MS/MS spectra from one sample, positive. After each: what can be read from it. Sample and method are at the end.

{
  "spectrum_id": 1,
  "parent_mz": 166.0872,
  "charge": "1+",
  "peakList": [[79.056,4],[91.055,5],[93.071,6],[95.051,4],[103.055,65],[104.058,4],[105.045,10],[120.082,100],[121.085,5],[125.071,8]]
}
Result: Putatively Phenylalanine (C9H11NO2, [M+H]+): NC(Cc1ccccc1)C(=O)O. Eluted at 0.5 min.
Annotated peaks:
79.056: C6H7+ loss of C3H5NO2
91.055: C7H7+ benzyl/tropylium
93.071: C7H9+ loss of C2H3NO2
103.055: C8H7+ loss of CH5NO2
120.082: C8H10N+ phenylalanine immonium

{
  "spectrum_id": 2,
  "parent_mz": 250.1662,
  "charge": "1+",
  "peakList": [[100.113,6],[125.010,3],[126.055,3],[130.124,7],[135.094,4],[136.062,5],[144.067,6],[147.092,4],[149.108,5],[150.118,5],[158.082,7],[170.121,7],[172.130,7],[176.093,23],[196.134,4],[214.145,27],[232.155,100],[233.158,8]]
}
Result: Likely formula C11H23NO5 ([M+H]+, ion C11H24NO5+). (p = 0.96). Eluted at 0.5 min.
Structure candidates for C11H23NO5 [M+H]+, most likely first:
3,4,5,6-tetrahydroxy-2-(pentylamino)hexanal, CCCCCNC(C=O)C(O)C(O)C(O)CO (0.17)
CC(C)CCNC(C=O)C(O)C(O)C(O)CO (in silico) (0.06)
CC(C)CCNCC1OC(O)(CO)C(O)C1O (0.04)
something else (0.73)
Annotated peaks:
100.113: C6H14N+ loss of C5H10O5
130.124: C7H16NO+ loss of C4H8O4
176.093: C7H14NO4+ loss of C4H10O
214.145: C11H20NO3+ loss of 2 H2O
232.155: C11H22NO4+ loss of H2O

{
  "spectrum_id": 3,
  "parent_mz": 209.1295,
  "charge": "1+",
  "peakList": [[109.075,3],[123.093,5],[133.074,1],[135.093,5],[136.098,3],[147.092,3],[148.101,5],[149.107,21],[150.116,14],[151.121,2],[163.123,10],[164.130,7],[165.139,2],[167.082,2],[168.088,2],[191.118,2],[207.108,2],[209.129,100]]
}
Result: The ion is C11H17N2O2+. (p = 1.00). Eluted at 0.5 min.
Annotated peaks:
123.093: C7H11N2+ loss of C4H6O2
135.093: C8H11N2+ loss of C3H6O2
148.101: C9H12N2+•
149.107: C9H13N2+ loss of C2H4O2
150.116: C9H14N2+•
163.123: C10H15N2+ loss of CH2O2
165.139: C10H17N2+ loss of CO2
167.082: C8H11N2O2+ loss of C3H6
191.118: C11H15N2O+ loss of H2O
209.129: C11H17N2O2+ (precursor)

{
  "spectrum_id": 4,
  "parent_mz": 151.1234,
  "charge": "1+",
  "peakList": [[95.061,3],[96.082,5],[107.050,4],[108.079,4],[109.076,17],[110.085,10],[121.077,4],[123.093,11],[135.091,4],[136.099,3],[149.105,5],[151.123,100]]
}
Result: The ion is C9H15N2+. (p = 0.99). Eluted at 0.6 min.
Annotated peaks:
95.061: C5H7N2+ loss of C4H8
96.082: C6H10N+ loss of C3H5N
109.076: C6H9N2+ loss of C3H6
121.077: C7H9N2+ loss of C2H6
123.093: C7H11N2+ loss of C2H4
151.123: C9H15N2+ (precursor)

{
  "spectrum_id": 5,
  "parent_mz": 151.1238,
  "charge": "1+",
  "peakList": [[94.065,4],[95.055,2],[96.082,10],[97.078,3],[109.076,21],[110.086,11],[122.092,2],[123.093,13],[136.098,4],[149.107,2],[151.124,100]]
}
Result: The ion is C9H15N2+. (p = 0.99). Eluted at 0.6 min.
Annotated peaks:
96.082: C6H10N+ loss of C3H5N
109.076: C6H9N2+ loss of C3H6
123.093: C7H11N2+ loss of C2H4
151.124: C9H15N2+ (precursor)

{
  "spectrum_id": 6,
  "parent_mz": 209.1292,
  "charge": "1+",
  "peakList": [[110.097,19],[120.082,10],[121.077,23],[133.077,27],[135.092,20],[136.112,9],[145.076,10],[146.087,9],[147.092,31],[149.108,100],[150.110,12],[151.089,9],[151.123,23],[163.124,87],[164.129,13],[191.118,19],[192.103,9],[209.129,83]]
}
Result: The ion is C11H17N2O2+. (p = 1.00). Eluted at 0.7 min.
Annotated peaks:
110.097: C7H12N+ loss of C4H5NO2
120.082: C8H10N+ loss of C3H7NO2
121.077: C7H9N2+ loss of C4H8O2
133.077: C8H9N2+ loss of C3H8O2
135.092: C8H11N2+ loss of C3H6O2
136.112: C9H14N+ loss of C2H3NO2
145.076: C9H9N2+ loss of C2H8O2
147.092: C9H11N2+ loss of C2H6O2
149.108: C9H13N2+ loss of C2H4O2
151.123: C9H15N2+ loss of C2H2O2
163.124: C10H15N2+ loss of CH2O2
192.103: C11H14NO2+ loss of NH3
209.129: C11H17N2O2+ (precursor)

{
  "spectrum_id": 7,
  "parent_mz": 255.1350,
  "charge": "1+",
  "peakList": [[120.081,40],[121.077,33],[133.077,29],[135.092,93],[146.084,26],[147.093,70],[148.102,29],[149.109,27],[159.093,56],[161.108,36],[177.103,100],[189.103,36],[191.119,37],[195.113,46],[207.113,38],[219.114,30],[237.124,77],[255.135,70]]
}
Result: Likely formula C12H18N2O4 ([M+H]+, ion C12H19N2O4+). (p = 0.89). Eluted at 0.7 min.
Annotated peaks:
120.081: C8H10N+ loss of C4H9NO4
121.077: C7H9N2+ loss of C5H10O4
133.077: C8H9N2+ loss of C4H10O4
135.092: C8H11N2+ loss of C4H8O4
147.093: C9H11N2+ loss of C3H8O4
148.102: C9H12N2+•
149.109: C9H13N2+ loss of C3H6O4
159.093: C10H11N2+ loss of C2H8O4
161.108: C10H13N2+ loss of C2H6O4
177.103: C10H13N2O+ loss of C2H6O3
189.103: C11H13N2O+ loss of CH6O3
191.119: C11H15N2O+ loss of CH2O2 + H2O
195.113: C10H15N2O2+ loss of C2H4O2
207.113: C11H15N2O2+ loss of CH4O2
219.114: C12H15N2O2+ loss of 2 H2O
237.124: C12H17N2O3+ loss of H2O
255.135: C12H19N2O4+ (precursor)

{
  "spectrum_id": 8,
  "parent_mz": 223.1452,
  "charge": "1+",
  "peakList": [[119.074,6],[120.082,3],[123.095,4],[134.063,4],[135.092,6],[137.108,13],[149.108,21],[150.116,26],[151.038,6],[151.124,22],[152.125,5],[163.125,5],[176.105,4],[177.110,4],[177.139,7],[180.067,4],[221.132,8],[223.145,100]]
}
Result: The ion is C12H19N2O2+. (p = 0.99). Eluted at 0.7 min.
Annotated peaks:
119.074: C8H9N+•
120.082: C8H10N+ loss of C4H9NO2
135.092: C8H11N2+ loss of C4H8O2
137.108: C8H13N2+ loss of C4H6O2
149.108: C9H13N2+ loss of C3H6O2
150.116: C9H14N2+•
151.124: C9H15N2+ loss of C3H4O2
177.139: C11H17N2+ loss of CH2O2
223.145: C12H19N2O2+ (precursor)

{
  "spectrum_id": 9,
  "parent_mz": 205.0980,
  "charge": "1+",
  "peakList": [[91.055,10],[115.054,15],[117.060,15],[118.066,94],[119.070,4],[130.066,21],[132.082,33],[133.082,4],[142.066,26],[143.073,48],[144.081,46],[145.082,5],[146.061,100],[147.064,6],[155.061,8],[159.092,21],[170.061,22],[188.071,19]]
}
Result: C11H12N2O2, seen as [M+H]+. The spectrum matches Tryptophan, NC(Cc1c[nH]c2ccccc12)C(=O)O (MSI level 2). Eluted at 0.8 min.
Annotated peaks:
91.055: C7H7+ loss of C4H6N2O2
115.054: C9H7+ loss of C2H6N2O2
118.066: C8H8N+ loss of C3H5NO2
130.066: C9H8N+ indolylmethyl (quinolinium)
132.082: C9H10N+ loss of C2H3NO2
142.066: C10H8N+ loss of CH5NO2
143.073: C10H9N+•
144.081: C10H10N+ loss of CH3NO2
146.061: C9H8NO+ loss of C2H5NO
159.092: C10H11N2+ tryptophan immonium
170.061: C11H8NO+ loss of H2O + NH3
188.071: C11H10NO2+ loss of NH3

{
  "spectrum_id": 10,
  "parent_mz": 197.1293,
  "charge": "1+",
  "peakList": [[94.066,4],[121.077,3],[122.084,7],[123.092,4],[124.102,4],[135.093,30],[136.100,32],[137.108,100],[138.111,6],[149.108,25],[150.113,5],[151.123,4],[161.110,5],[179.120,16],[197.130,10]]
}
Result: The ion is C10H17N2O2+. (p = 1.00). Eluted at 0.8 min.
Annotated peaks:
94.066: C6H8N+ loss of C4H9NO2
123.092: C7H11N2+ loss of C3H6O2
135.093: C8H11N2+ loss of C2H6O2
136.100: C8H12N2+•
137.108: C8H13N2+ loss of C2H4O2
149.108: C9H13N2+ loss of CH4O2
179.120: C10H15N2O+ loss of H2O
197.130: C10H17N2O2+ (precursor)

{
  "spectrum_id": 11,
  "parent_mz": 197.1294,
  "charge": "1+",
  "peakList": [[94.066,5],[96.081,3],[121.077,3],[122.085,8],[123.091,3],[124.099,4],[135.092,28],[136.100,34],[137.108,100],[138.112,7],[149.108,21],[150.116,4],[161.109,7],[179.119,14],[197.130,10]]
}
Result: The ion is C10H17N2O2+. (p = 1.00). Eluted at 0.9 min.
Annotated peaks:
94.066: C6H8N+ loss of C4H9NO2
135.092: C8H11N2+ loss of C2H6O2
136.100: C8H12N2+•
137.108: C8H13N2+ loss of C2H4O2
149.108: C9H13N2+ loss of CH4O2
161.109: C10H13N2+ loss of 2 H2O
179.119: C10H15N2O+ loss of H2O
197.130: C10H17N2O2+ (precursor)

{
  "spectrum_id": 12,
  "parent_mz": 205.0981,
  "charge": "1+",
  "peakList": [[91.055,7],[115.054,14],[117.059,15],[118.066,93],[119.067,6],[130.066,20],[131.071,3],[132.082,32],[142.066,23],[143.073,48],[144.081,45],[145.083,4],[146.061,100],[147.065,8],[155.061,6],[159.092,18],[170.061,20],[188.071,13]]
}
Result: C11H12N2O2, seen as [M+H]+. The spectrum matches Tryptophan, NC(Cc1c[nH]c2ccccc12)C(=O)O (MSI level 2). Eluted at 0.9 min.
Annotated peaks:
91.055: C7H7+ loss of C4H6N2O2
115.054: C9H7+ loss of C2H6N2O2
117.059: C8H7N+•
118.066: C8H8N+ loss of C3H5NO2
130.066: C9H8N+ indolylmethyl (quinolinium)
132.082: C9H10N+ loss of C2H3NO2
142.066: C10H8N+ loss of CH5NO2
143.073: C10H9N+•
144.081: C10H10N+ loss of CH3NO2
146.061: C9H8NO+ loss of C2H5NO
159.092: C10H11N2+ tryptophan immonium
170.061: C11H8NO+ loss of H2O + NH3
188.071: C11H10NO2+ loss of NH3

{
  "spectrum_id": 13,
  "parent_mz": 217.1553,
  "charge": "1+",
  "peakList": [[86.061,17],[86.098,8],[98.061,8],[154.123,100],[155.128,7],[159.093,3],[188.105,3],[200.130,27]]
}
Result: Likely formula C10H20N2O3 ([M+H]+, ion C10H21N2O3+). (p = 0.94). Eluted at 0.9 min.
Structure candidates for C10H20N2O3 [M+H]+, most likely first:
2-(4-aminobutanoylamino)-4-methylpentanoic acid, CC(C)CC(NC(=O)CCCN)C(=O)O (0.33)
2-(4-aminobutanoylamino)-3-methylpentanoic acid, CCC(C)C(NC(=O)CCCN)C(=O)O (in silico) (0.03)
something else (0.64)
Annotated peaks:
86.061: C4H8NO+ loss of C6H13NO2
86.098: C5H12N+ loss of C5H9NO3
98.061: C5H8NO+ loss of C5H13NO2
154.123: C9H16NO+ loss of CH5NO2
200.130: C10H18NO3+ loss of NH3

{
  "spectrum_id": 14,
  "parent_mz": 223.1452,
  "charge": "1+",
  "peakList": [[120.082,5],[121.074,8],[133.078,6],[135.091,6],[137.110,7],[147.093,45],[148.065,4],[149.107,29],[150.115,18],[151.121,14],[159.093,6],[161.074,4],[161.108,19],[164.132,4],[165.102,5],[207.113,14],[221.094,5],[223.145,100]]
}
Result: The ion is C12H19N2O2+. (p = 0.99). Eluted at 0.9 min.
Annotated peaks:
120.082: C8H10N+ loss of C4H9NO2
133.078: C8H9N2+ loss of C4H10O2
147.093: C9H11N2+ loss of C3H8O2
149.107: C9H13N2+ loss of C3H6O2
150.115: C9H14N2+•
159.093: C10H11N2+ loss of C2H8O2
161.108: C10H13N2+ loss of C2H6O2
207.113: C11H15N2O2+ loss of CH4
223.145: C12H19N2O2+ (precursor)

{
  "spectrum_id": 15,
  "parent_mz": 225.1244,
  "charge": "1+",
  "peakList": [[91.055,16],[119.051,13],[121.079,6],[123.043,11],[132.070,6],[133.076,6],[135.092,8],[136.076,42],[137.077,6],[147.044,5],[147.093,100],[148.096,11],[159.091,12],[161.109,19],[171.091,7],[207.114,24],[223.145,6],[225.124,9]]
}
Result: Likely formula C11H16N2O3 ([M+H]+, ion C11H17N2O3+). (p = 0.84). Eluted at 1.1 min.
Annotated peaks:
91.055: C7H7+ loss of C4H10N2O3
119.051: C8H7O+ loss of C3H10N2O2
133.076: C8H9N2+ loss of C3H8O3
135.092: C8H11N2+ loss of C3H6O3
136.076: C8H10NO+ loss of C3H7NO2
147.044: C9H7O2+ loss of C2H10N2O
147.093: C9H11N2+ loss of C2H6O3
161.109: C10H13N2+ loss of CH2O2 + H2O
207.114: C11H15N2O2+ loss of H2O
225.124: C11H17N2O3+ (precursor)

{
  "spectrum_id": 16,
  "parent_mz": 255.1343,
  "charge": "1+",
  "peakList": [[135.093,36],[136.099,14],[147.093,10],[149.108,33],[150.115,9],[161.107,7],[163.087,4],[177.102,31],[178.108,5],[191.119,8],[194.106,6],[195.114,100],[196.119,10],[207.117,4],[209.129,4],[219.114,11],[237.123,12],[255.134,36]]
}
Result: Likely formula C12H18N2O4 ([M+H]+, ion C12H19N2O4+). (p = 0.93). Eluted at 1.4 min.
Annotated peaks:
135.093: C8H11N2+ loss of C4H8O4
147.093: C9H11N2+ loss of C3H8O4
149.108: C9H13N2+ loss of C3H6O4
161.107: C10H13N2+ loss of C2H6O4
163.087: C9H11N2O+ loss of C3H8O3
177.102: C10H13N2O+ loss of C2H6O3
191.119: C11H15N2O+ loss of CH2O2 + H2O
195.114: C10H15N2O2+ loss of C2H4O2
209.129: C11H17N2O2+ loss of CH2O2
219.114: C12H15N2O2+ loss of 2 H2O
255.134: C12H19N2O4+ (precursor)

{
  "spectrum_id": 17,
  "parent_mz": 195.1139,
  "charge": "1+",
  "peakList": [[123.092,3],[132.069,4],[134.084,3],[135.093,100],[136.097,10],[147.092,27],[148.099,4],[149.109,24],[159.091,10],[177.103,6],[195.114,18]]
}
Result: Likely formula C10H14N2O2 ([M+H]+, ion C10H15N2O2+). (p = 0.88). Eluted at 2.3 min.
Annotated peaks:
135.093: C8H11N2+ loss of C2H4O2
147.092: C9H11N2+ loss of CH4O2
149.109: C9H13N2+ loss of CH2O2
177.103: C10H13N2O+ loss of H2O
195.114: C10H15N2O2+ (precursor)

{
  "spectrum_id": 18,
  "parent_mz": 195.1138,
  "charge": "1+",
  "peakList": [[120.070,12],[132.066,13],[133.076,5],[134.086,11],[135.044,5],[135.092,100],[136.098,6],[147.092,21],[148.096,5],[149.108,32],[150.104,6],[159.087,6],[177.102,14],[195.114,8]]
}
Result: Likely formula C10H14N2O2 ([M+H]+, ion C10H15N2O2+). (p = 0.86). Eluted at 2.9 min.
Annotated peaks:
120.070: C7H8N2+•
133.076: C8H9N2+ loss of C2H6O2
135.044: C8H7O2+ loss of C2H8N2
135.092: C8H11N2+ loss of C2H4O2
147.092: C9H11N2+ loss of CH4O2
149.108: C9H13N2+ loss of CH2O2
195.114: C10H15N2O2+ (precursor)

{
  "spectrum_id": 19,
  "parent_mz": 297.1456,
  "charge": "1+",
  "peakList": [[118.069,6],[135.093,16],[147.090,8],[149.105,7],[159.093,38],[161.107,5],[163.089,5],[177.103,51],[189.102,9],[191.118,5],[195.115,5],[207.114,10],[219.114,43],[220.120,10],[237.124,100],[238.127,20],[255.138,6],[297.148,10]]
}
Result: Likely formula C14H20N2O5 ([M+H]+, ion C14H21N2O5+). (p = 0.95). Eluted at 3.1 min.
Annotated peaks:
135.093: C8H11N2+ loss of C6H10O5
159.093: C10H11N2+ loss of C4H10O5
177.103: C10H13N2O+ loss of C4H8O4
189.102: C11H13N2O+ loss of C3H8O4
195.115: C10H15N2O2+ loss of C4H6O3
207.114: C11H15N2O2+ loss of C3H6O3
219.114: C12H15N2O2+ loss of C2H6O3
237.124: C12H17N2O3+ loss of C2H4O2
297.148: C14H21N2O5+ (precursor)

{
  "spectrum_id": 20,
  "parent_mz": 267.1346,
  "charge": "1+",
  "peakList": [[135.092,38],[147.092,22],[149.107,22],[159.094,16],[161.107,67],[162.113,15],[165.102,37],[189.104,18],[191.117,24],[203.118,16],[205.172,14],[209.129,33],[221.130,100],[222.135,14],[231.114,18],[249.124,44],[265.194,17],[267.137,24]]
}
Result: Likely formula C13H18N2O4 ([M+H]+, ion C13H19N2O4+). (p = 0.92). Eluted at 3.2 min.
Annotated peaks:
135.092: C8H11N2+ loss of C5H8O4
159.094: C10H11N2+ loss of C3H8O4
161.107: C10H13N2+ loss of C3H6O4
189.104: C11H13N2O+ loss of C2H6O3
203.118: C12H15N2O+ loss of CH2O2 + H2O
209.129: C11H17N2O2+ loss of C2H2O2
221.130: C12H17N2O2+ loss of CH2O2
231.114: C13H15N2O2+ loss of 2 H2O
249.124: C13H17N2O3+ loss of H2O
267.137: C13H19N2O4+ (precursor)

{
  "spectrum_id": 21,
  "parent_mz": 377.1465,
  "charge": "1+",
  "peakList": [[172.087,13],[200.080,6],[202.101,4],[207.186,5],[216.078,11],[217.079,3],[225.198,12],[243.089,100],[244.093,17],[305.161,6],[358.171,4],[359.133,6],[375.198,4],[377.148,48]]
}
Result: Riboflavin, Cc1cc2nc3c(=O)[nH]c(=O)nc-3n(CC(O)C(O)C(O)CO)c2cc1C; C17H20N4O6, [M+H]+. No standard was run. (p = 0.93). Eluted at 3.3 min.
Structure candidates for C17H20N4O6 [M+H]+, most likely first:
Riboflavin, Cc1cc2nc3c(=O)[nH]c(=O)nc-3n(CC(O)C(O)C(O)CO)c2cc1C (0.93)
something else (0.07)
Annotated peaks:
216.078: C11H10N3O2+ loss of C6H11NO4
305.161: C15H21N4O3+ loss of C2O3
377.148: C17H21N4O6+ (precursor)

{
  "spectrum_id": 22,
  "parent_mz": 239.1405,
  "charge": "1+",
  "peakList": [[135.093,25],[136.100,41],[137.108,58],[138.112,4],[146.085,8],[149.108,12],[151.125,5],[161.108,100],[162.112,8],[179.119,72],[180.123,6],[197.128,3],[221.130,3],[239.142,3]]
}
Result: Likely formula C12H18N2O3 ([M+H]+, ion C12H19N2O3+). (p = 0.91). Eluted at 3.3 min.
Structure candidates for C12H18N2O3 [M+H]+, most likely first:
CC(=O)OCC(O)Cc1nc(C)c(C)nc1C (in silico) (0.13)
something else (0.87)
Annotated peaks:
135.093: C8H11N2+ loss of C4H8O3
136.100: C8H12N2+•
137.108: C8H13N2+ loss of C4H6O3
149.108: C9H13N2+ loss of C3H6O3
161.108: C10H13N2+ loss of C2H6O3
179.119: C10H15N2O+ loss of C2H4O2
239.142: C12H19N2O3+ (precursor)

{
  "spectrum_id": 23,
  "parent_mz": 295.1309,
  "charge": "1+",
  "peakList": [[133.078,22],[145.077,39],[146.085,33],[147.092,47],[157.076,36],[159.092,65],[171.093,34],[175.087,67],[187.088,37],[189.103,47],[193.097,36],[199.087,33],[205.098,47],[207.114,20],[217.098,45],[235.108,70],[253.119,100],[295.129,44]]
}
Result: Likely formula C14H18N2O5 ([M+H]+, ion C14H19N2O5+). (p = 0.96). Eluted at 3.3 min.
Annotated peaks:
145.077: C9H9N2+ loss of C5H10O5
146.085: C9H10N2+•
147.092: C9H11N2+ loss of C5H8O5
157.076: C10H9N2+ loss of C4H10O5
171.093: C11H11N2+ loss of C3H8O5
175.087: C10H11N2O+ loss of C4H8O4
187.088: C11H11N2O+ loss of C3H8O4
189.103: C11H13N2O+ loss of C3H6O4
193.097: C10H13N2O2+ loss of C4H6O3
199.087: C12H11N2O+ loss of C2H8O4
205.098: C11H13N2O2+ loss of C3H6O3
207.114: C11H15N2O2+ loss of C3H4O3
217.098: C12H13N2O2+ loss of C2H6O3
235.108: C12H15N2O3+ loss of C2H4O2
253.119: C12H17N2O4+ loss of C2H2O
295.129: C14H19N2O5+ (precursor)

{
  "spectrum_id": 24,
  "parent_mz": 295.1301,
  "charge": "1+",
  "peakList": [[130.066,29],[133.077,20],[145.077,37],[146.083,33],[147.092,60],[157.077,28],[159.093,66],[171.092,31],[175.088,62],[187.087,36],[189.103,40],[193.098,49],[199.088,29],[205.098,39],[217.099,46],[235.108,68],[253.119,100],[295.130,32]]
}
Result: Likely formula C14H18N2O5 ([M+H]+, ion C14H19N2O5+). (p = 0.96). Eluted at 3.3 min.
Annotated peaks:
130.066: C9H8N+ loss of C5H11NO5
133.077: C8H9N2+ loss of C6H10O5
145.077: C9H9N2+ loss of C5H10O5
147.092: C9H11N2+ loss of C5H8O5
157.077: C10H9N2+ loss of C4H10O5
159.093: C10H11N2+ loss of C4H8O5
171.092: C11H11N2+ loss of C3H8O5
175.088: C10H11N2O+ loss of C4H8O4
187.087: C11H11N2O+ loss of C3H8O4
189.103: C11H13N2O+ loss of C3H6O4
193.098: C10H13N2O2+ loss of C4H6O3
199.088: C12H11N2O+ loss of C2H8O4
205.098: C11H13N2O2+ loss of C3H6O3
217.099: C12H13N2O2+ loss of C2H6O3
235.108: C12H15N2O3+ loss of C2H4O2
253.119: C12H17N2O4+ loss of C2H2O
295.130: C14H19N2O5+ (precursor)

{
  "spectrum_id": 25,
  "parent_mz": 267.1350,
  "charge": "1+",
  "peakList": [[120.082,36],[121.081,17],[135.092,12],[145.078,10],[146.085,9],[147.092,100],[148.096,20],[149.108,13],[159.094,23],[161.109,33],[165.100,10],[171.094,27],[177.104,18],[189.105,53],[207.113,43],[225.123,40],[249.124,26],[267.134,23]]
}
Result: Likely formula C13H18N2O4 ([M+H]+, ion C13H19N2O4+). (p = 0.76). Eluted at 3.4 min.
Annotated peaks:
120.082: C8H10N+ loss of C5H9NO4
135.092: C8H11N2+ loss of C5H8O4
145.078: C9H9N2+ loss of C4H10O4
147.092: C9H11N2+ loss of C4H8O4
149.108: C9H13N2+ loss of C4H6O4
161.109: C10H13N2+ loss of C3H6O4
171.094: C11H11N2+ loss of C2H8O4
177.104: C10H13N2O+ loss of C3H6O3
189.105: C11H13N2O+ loss of C2H6O3
207.113: C11H15N2O2+ loss of C2H4O2
249.124: C13H17N2O3+ loss of H2O
267.134: C13H19N2O4+ (precursor)

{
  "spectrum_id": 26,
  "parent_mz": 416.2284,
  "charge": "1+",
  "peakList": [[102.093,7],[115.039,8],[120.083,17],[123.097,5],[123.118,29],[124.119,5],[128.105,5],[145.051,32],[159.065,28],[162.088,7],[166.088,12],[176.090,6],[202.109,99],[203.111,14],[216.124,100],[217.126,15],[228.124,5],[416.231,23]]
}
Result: Likely formula C20H33NO8 ([M+H]+, ion C20H34NO8+). (p = 0.90). Eluted at 3.4 min.
Structure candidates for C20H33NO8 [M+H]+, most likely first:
COC(=O)CCC(=O)OC1CC(C)(C)N(CCOC(=O)CCC(=O)O)C(C)(C)C1 (in silico) (0.21)
something else (0.79)
Annotated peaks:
123.118: C9H15+
145.051: C6H9O4+
166.088: C9H12NO2+
202.109: C9H16NO4+
216.124: C10H18NO4+
228.124: C11H18NO4+ loss of C9H16O4
416.231: C20H34NO8+ (precursor)

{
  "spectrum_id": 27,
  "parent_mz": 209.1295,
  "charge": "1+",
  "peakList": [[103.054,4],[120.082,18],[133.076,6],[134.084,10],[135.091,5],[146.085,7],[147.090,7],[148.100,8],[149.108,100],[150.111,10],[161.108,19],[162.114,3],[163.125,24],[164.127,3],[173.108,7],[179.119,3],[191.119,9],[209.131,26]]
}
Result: The ion is C11H17N2O2+. (p = 1.00). Eluted at 3.5 min.
Annotated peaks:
120.082: C8H10N+ loss of C3H7NO2
133.076: C8H9N2+ loss of C3H8O2
134.084: C8H10N2+•
149.108: C9H13N2+ loss of C2H4O2
161.108: C10H13N2+ loss of CH4O2
163.125: C10H15N2+ loss of CH2O2
173.108: C11H13N2+ loss of 2 H2O
191.119: C11H15N2O+ loss of H2O
209.131: C11H17N2O2+ (precursor)

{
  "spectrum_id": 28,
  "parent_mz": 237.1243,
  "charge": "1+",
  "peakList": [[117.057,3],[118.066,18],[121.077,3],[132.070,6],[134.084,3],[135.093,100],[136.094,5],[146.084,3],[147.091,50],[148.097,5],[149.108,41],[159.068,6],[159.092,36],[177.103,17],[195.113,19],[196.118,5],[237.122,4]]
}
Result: Likely formula C12H16N2O3 ([M+H]+, ion C12H17N2O3+). (p = 0.92). Eluted at 3.9 min.
Annotated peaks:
118.066: C8H8N+ loss of C4H9NO3
135.093: C8H11N2+ loss of C4H6O3
149.108: C9H13N2+ loss of C3H4O3
159.092: C10H11N2+ loss of C2H6O3
177.103: C10H13N2O+ loss of C2H4O2
195.113: C10H15N2O2+ loss of C2H2O

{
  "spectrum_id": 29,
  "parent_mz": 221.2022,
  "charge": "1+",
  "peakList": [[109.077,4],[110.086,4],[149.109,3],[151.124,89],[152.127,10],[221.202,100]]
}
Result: The ion is C14H25N2+. (p = 0.99). Eluted at 4.2 min.
Annotated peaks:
109.077: C6H9N2+ loss of C8H16
151.124: C9H15N2+ loss of C5H10
221.202: C14H25N2+ (precursor)

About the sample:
Source given for the study: food metagenome
Mass spectrometer: maXis
Preparation in this study: Standard ethanol extraction; C18 reversed-phase UHPLC on a Bruker maXis Impact, positive-mode LC-MS/MS.
Sample metadata: method: C18 RP-UHPLC, positive mode, maXis Impact; extract: ethanol; material: Truffle & Salt
Dataset: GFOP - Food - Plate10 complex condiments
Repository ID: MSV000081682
